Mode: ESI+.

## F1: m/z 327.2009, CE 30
89.0598 100 C4H9O2+ from *CCOCCO; 133.0859 61 C6H13O3+ from *CCOCCOCCO; 327.2006 55 precursor; 85.0285 32 C4H5O2+; 177.1121 19 C8H17O4+ from *CCOCCOCCOCCO; 184.1049 11; 86.0318 10; 183.1015 7; 268.1260 4; 166.0943 4; 226.8519 4; 283.1751 4; 239.1488 3; 165.0909 3; 247.0939 3; 221.1384 3; 87.0441 3; 226.8452 3; 226.8491 3; 226.8555 2; 226.8426 2
Call: C14H30O8, seen as [M+H]+; assigned to heptaethylene glycol, OCCOCCOCCOCCOCCOCCOCCO. (p = 0.91).
Candidates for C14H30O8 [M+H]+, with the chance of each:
- 0.91 heptaethylene glycol, OCCOCCOCCOCCOCCOCCOCCO
- 0.09 not listed

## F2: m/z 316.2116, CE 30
316.2125 100 precursor; 85.0285 85 C4H5O2+; 109.1011 24 C8H13+; 95.0855 23 C7H11+; 113.0960 16 C7H13O+; 155.1066 11 C9H15O2+; 60.0808 10 C3H10N+; 127.1117 9 C8H15O+; 137.0597 7 C8H9O2+; 86.0318 7; 81.0699 5 C6H9+; 144.1019 5 C7H14NO2+; 99.0804 5 C6H11O+; 85.1012 5 C6H13+; 77.0056 5; 257.1758 5; 94.0321 5; 87.0326 4; 137.0960 4 C9H13O+; 209.0445 4; 100.0215 4; 257.1382 4 C13H21O5+
Call: Lipid: CAR 9:1;O (C16H29NO5, [M+H]+).

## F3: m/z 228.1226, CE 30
130.0498 100 C5H8NO3+; 84.0445 58 C4H6NO+; 102.0549 22 C4H8NO2+; 83.0604 18; 104.0494 17 C7H6N+; 228.1232 13 precursor; 159.0917 10; 169.1223 10 C10H17O2+; 71.0856 8 C5H11+; 99.0804 8 C6H11O+; 73.0285 6 C3H5O2+; 182.1174 5 C10H16NO2+; 182.1374 4; 210.1117 4 C11H16NO3+; 210.1491 4; 116.1070 4; 117.1103 3; 210.1315 3; 145.0758 3; 173.0710 3; 172.0630 3; 114.0663 3
Call: Composition C11H18NO4+; not identified further. (p = 1.00).

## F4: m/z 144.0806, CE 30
144.0807 100 precursor; 117.0698 4 C9H9+; 98.0601 2; 126.0913 1; 98.0965 1
Call: Composition C10H10N+; not identified further. (p = 1.00).

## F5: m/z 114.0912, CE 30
114.0911 100 precursor; 44.0495 18 C2H6N+; 86.0713 7; 70.0652 5 C4H8N+; 72.0444 2 C3H6NO+; 79.0543 1 C6H7+; 96.0808 1 C6H10N+; 58.0652 1 C3H8N+; 69.0699 1 C5H9+; 72.0808 1 C4H10N+; 71.0492 1 C4H7O+; 68.0495 1
Call: Composition C6H12NO+; not identified further. May be an in-source fragment. (p = 1.00).

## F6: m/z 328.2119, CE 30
85.0285 100 C4H5O2+; 328.2119 87 precursor; 103.0389 23 C4H7O3+; 125.0960 21 C8H13O+; 99.0441 13 C5H7O2+; 107.0855 10 C8H11+; 60.0808 10 C3H10N+; 311.1335 9; 311.2062 8; 265.1279 7; 269.1747 7 C15H25O4+; 121.1011 6 C9H13+; 197.0807 6 C10H13O4+; 89.0597 6; 81.0699 5 C6H9+; 167.1066 5 C10H15O2+; 97.1012 5 C7H13+; 67.0543 5 C5H7+; 69.0699 5 C5H9+; 149.0961 5 C10H13O+; 144.1019 4 C7H14NO2+; 79.0543 4 C6H7+
Call: Fragments are those of a acylcarnitine. Mass fits CAR 10:2;O, C17H29NO5, as [M+H]+.

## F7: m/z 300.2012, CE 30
283.1750 100 C12H27O7+; 89.0597 66 C4H9O2+ from *CCOCCO; 133.0858 32 C6H13O3+ from *CCOCCOCCO; 177.1120 9; 300.2007 6 precursor; 226.8538 3
Call: C12H26O7, seen as [M+NH4]+; assigned to Hexaethylene glycol, OCCOCCOCCOCCOCCOCCO. Class: Organooxygen compounds. (p = 0.93).
Candidates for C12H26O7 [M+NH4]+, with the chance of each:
- 0.93 Hexaethylene glycol, OCCOCCOCCOCCOCCOCCO
- 0.07 not listed

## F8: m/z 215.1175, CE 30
215.1172 100 precursor; 200.0945 9 C12H12N2O+•; 174.0913 8 C11H12NO+; 198.0913 2 C13H12NO+; 68.0495 1 C4H6N+; 172.0993 1 C11H12N2+•; 86.0965 1; 186.0913 1 C12H12NO+
Call: Composition C13H15N2O+; not identified further. (p = 0.99).

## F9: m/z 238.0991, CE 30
238.0990 100 precursor; 125.0152 64 C7H6Cl+ chlorobenzyl; 220.0885 28 C13H15ClN+; 207.0570 27 C12H12ClO+; 179.0621 27 C11H12Cl+; 163.0309 10 C10H8Cl+; 152.0262 5 C8H7ClN+; 189.0465 5 C12H10Cl+; 67.0543 5 C5H7+; 196.0459 3; 221.0362 3; 165.0101 3 C9H6ClO+; 74.0060 3; 151.0309 3 C9H8Cl+; 154.0777 2; 226.8434 2; 226.8547 2; 220.1323 2; 226.8492 2; 141.0101 2; 153.0699 2; 226.8464 1
Call: C13H16ClNO, seen as [M+H]+; assigned to Ketamine, CNC1(c2ccccc2Cl)CCCCC1=O. (p = 0.95).
Candidates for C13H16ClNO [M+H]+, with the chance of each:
- 0.95 Ketamine, CNC1(c2ccccc2Cl)CCCCC1=O
- 0.05 not listed

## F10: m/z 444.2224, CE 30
151.0753 100 C9H11O2+; 265.1433 46 C15H21O4+; 247.1327 20 C15H19O3+; 444.2223 16 precursor; 85.0285 7 C4H5O2+; 103.0388 4 C4H7O3+; 226.8533 4; 226.8421 3; 229.1222 3; 127.0754 2; 226.8457 2; 175.0753 2
Call: Ion C21H34NO9+, likely [M+NH4]+ of C21H30O9; structure open. (p = 0.97).
Candidates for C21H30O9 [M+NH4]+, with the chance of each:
- 0.37 gamma-CEHC Glc, Cc1c(OC2OC(CO)C(O)C(O)C2O)cc2c(c1C)OC(C)(CCC(=O)O)CC2
- 0.63 not listed

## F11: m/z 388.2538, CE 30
371.2274 100 C16H35O9+; 89.0597 83 C4H9O2+ from *CCOCCO; 133.0858 39 C6H13O3+ from *CCOCCOCCO; 388.2543 22 precursor; 177.1120 11 C8H17O4+ from *CCOCCOCCOCCO; 87.0441 3; 221.1382 2; 327.2011 2; 130.0862 2
Call: C16H34O9, seen as [M+NH4]+; assigned to Octaethylene glycol, OCCOCCOCCOCCOCCOCCOCCOCCO. (p = 0.92).
Candidates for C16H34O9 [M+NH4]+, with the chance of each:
- 0.92 Octaethylene glycol, OCCOCCOCCOCCOCCOCCOCCOCCO
- 0.08 not listed

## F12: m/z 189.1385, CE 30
58.0652 100 C3H8N+; 144.0807 62 C10H10N+; 189.1384 37 precursor
Call: Ion C12H17N2+, likely [M+H]+ of C12H16N2; structure open. (p = 0.97).
Candidates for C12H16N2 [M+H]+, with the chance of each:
- 0.22 N,N-Dimethyltryptamine, CN(C)CCc1c[nH]c2ccccc12
- 0.78 not listed
